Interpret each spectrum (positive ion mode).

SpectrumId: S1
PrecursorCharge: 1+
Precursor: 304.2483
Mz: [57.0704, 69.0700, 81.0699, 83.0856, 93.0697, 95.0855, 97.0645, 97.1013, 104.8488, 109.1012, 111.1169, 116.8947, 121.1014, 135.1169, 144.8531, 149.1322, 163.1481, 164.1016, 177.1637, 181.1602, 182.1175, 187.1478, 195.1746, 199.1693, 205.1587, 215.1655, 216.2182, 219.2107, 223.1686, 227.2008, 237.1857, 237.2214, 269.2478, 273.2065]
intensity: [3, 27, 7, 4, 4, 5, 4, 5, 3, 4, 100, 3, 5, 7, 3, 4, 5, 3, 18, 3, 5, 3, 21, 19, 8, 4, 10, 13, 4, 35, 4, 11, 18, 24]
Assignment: Ion C16H34NO4+, likely [M+NH4]+ of C16H30O4; structure open. It comes off at 23.3 min.
Assigned peaks: 273.2065 = C15H29O4+; 237.1857 = C15H25O2+; 227.2008 = C14H27O2+; 205.1587 = C14H21O+; 199.1693 = C12H23O2+; 195.1746 = C13H23O+; 177.1637 = C13H21+; 163.1481 = C12H19+; 149.1322 = C11H17+; 135.1169 = C10H15+; 121.1014 = C9H13+; 111.1169 = C8H15+; 97.1013 = C7H13+; 95.0855 = C7H11+; 83.0856 = C6H11+; 81.0699 = C6H9+; 69.0700 = C5H9+

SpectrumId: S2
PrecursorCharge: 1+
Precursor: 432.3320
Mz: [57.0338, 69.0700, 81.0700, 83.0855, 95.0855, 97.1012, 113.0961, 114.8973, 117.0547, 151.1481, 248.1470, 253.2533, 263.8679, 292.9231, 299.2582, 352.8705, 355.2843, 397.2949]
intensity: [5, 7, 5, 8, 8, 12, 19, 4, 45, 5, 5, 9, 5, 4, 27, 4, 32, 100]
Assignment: Composition C23H46NO6+; not identified further. It comes off at 23.4 min.
Assigned peaks: 397.2949 = C23H41O5+; 355.2843 = C21H39O4+; 299.2582 = C18H35O3+; 253.2533 = C17H33O+; 151.1481 = C11H19+; 117.0547 = C5H9O3+; 113.0961 = C7H13O+; 97.1012 = C7H13+; 95.0855 = C7H11+; 83.0855 = C6H11+; 81.0700 = C6H9+; 69.0700 = C5H9+; 57.0338 = C3H5O+

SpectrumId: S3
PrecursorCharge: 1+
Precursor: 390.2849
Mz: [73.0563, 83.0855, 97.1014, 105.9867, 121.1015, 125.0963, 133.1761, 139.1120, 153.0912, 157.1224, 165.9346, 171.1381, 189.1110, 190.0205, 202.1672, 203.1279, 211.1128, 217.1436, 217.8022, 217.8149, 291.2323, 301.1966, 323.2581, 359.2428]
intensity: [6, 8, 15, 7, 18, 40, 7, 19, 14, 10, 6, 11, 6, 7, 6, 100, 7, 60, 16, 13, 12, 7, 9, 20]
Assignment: Ion C20H40NO6+, likely [M+NH4]+ of C20H36O6; structure open. Class: Fatty Acyls. It comes off at 23.0 min.
Assigned peaks: 359.2428 = C19H35O6+; 291.2323 = C19H31O2+; 217.1436 = C11H21O4+; 211.1128 = C15H15O+; 203.1279 = C10H19O4+; 171.1381 = C10H19O2+; 157.1224 = C9H17O2+; 153.0912 = C9H13O2+; 139.1120 = C9H15O+; 125.0963 = C8H13O+; 121.1015 = C9H13+; 97.1014 = C7H13+; 83.0855 = C6H11+

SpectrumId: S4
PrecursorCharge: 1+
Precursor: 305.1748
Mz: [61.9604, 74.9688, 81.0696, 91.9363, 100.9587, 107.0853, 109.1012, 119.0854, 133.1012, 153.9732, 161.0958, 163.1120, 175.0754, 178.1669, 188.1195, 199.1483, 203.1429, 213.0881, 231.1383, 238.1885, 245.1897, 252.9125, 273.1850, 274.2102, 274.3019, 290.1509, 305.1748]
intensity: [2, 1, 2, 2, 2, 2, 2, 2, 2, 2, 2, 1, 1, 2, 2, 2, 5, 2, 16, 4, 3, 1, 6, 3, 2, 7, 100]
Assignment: Composition C18H25O4+; not identified further. It comes off at 23.2 min.
Assigned peaks: 305.1748 = C18H25O4+ (precursor); 290.1509 = C17H22O4+•; 231.1383 = C15H19O2+; 203.1429 = C14H19O+; 199.1483 = C15H19+; 188.1195 = C13H16O+•; 175.0754 = C11H11O2+; 163.1120 = C11H15O+; 161.0958 = C11H13O+; 133.1012 = C10H13+; 119.0854 = C9H11+; 109.1012 = C8H13+; 107.0853 = C8H11+; 81.0696 = C6H9+

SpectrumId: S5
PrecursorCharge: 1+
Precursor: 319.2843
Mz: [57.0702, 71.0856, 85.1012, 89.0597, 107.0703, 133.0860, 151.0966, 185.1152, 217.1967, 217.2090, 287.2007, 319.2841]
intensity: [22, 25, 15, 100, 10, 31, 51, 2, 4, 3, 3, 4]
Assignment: [M+H]+ of Triethylene Glycol Monododecyl Ether (C18H38O4); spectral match. CCCCCCCCCCCCOCCOCCOCCO The spectrum does not place double bonds or branches. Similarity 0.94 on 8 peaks. It comes off at 23.4 min.
Assigned peaks: 319.2841 = C18H39O4+ (precursor); 151.0966 = C6H15O4+; 107.0703 = C4H11O3+; 85.1012 = C6H13+; 71.0856 = C5H11+; 57.0702 = C4H9+

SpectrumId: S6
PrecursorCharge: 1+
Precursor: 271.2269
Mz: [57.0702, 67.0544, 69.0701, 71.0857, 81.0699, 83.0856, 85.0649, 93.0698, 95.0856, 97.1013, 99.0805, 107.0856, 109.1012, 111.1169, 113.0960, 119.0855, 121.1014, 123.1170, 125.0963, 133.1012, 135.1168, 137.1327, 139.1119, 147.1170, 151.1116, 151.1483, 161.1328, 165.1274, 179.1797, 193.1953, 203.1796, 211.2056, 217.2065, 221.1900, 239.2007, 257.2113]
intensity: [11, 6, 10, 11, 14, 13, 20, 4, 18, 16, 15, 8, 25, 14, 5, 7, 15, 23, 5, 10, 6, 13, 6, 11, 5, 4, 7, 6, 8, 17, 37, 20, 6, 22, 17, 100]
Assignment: Composition C16H31O3+; not identified further. Class: Fatty Acyls. It comes off at 23.0 min.
Assigned peaks: 257.2113 = C15H29O3+; 239.2007 = C15H27O2+; 221.1900 = C15H25O+; 211.2056 = C14H27O+; 203.1796 = C15H23+; 193.1953 = C14H25+; 179.1797 = C13H23+; 151.1483 = C11H19+; 147.1170 = C11H15+; 139.1119 = C9H15O+; 137.1327 = C10H17+; 135.1168 = C10H15+; 133.1012 = C10H13+; 125.0963 = C8H13O+; 123.1170 = C9H15+; 121.1014 = C9H13+; 119.0855 = C9H11+; 113.0960 = C7H13O+; 111.1169 = C8H15+; 109.1012 = C8H13+; 107.0856 = C8H11+; 99.0805 = C6H11O+; 97.1013 = C7H13+; 95.0856 = C7H11+; 93.0698 = C7H9+; 85.0649 = C5H9O+; 83.0856 = C6H11+; 81.0699 = C6H9+; 71.0857 = C5H11+; 69.0701 = C5H9+; 67.0544 = C5H7+; 57.0702 = C4H9+

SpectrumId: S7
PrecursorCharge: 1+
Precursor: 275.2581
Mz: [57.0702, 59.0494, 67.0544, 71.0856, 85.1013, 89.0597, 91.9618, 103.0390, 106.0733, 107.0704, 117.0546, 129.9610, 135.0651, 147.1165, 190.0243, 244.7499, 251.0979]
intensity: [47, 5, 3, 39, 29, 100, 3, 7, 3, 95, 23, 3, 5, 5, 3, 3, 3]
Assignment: Composition C16H35O3+; not identified further. Class: Organooxygen compounds. It comes off at 23.4 min.
Assigned peaks: 107.0704 = C4H11O3+; 85.1013 = C6H13+; 71.0856 = C5H11+; 59.0494 = C3H7O+; 57.0702 = C4H9+

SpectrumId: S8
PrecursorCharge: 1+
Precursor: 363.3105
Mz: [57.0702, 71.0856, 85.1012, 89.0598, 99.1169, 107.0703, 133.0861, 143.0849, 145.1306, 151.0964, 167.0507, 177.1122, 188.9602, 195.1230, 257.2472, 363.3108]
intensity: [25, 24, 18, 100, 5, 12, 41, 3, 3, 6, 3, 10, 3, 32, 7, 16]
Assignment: Level 3: C20H42O5 | [M+H]+ | 3,6,9,12-Tetraoxatetracosan-1-ol or isomer | CCCCCCCCCCCCOCCOCCOCCOCCO Chain isomers are possible. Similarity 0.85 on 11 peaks. It comes off at 23.3 min.
Assigned peaks: 363.3108 = C20H43O5+ (precursor); 257.2472 = C16H33O2+; 195.1230 = C8H19O5+; 151.0964 = C6H15O4+; 107.0703 = C4H11O3+; 99.1169 = C7H15+; 85.1012 = C6H13+; 71.0856 = C5H11+; 57.0702 = C4H9+

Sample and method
Source given for the study: environmental samples
Material: algae extract 15% in marine DOM
Extract: PPL solid-phase extraction
Method: laboratory 24
Study: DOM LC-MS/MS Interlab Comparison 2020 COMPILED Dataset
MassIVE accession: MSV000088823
